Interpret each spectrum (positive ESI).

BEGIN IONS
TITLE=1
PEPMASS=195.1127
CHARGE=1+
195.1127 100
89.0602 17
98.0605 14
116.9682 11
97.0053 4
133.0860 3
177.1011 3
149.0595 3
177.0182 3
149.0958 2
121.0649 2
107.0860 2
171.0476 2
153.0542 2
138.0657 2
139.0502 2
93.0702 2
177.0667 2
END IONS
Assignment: Assigned ions: 149.0595 C9H9O2+, 121.0649 C8H9O+, 98.0605 C5H8NO+. Composition C10H15N2O2+; not identified further. Observed at 139 s.

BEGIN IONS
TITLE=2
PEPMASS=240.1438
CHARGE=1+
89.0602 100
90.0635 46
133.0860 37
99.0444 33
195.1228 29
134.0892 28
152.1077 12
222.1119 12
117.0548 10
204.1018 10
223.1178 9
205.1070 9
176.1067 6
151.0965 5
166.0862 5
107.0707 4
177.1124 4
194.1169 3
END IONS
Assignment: Assigned ions: 223.1178 C9H19O6+, 195.1228 C8H19O5+, 133.0860 C6H13O3+, 117.0548 C5H9O3+, 99.0444 C5H7O2+, 89.0602 C4H9O2+. C9H22NO6+; most likely C9H18O6 as [M+NH4]+. No structure assigned. Observed at 144 s.
Structure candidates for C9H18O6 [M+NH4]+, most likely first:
2-[2-[2-(2-hydroxyethoxy)ethoxy]ethoxy]ethyl formate, O=COCCOCCOCCOCCO (39%)
not listed (61%)

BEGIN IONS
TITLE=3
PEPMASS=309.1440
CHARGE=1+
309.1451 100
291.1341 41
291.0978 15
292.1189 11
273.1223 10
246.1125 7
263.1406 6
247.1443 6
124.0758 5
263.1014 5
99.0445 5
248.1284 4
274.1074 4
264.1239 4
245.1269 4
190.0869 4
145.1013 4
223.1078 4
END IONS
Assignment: Composition C15H21N2O5+; not identified further. Observed at 145 s.

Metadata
Source given for the study: environmental samples
MS platform: Q Exactive
Extract: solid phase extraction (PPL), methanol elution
Material: seawater dissolved organic matter
Setting: nearshore
Depth (m): 14
Method: C18 reverse phase, Q Exactive
Dataset: DOM samples from Aruba 2019
Keywords: dissolved organic matter
Repository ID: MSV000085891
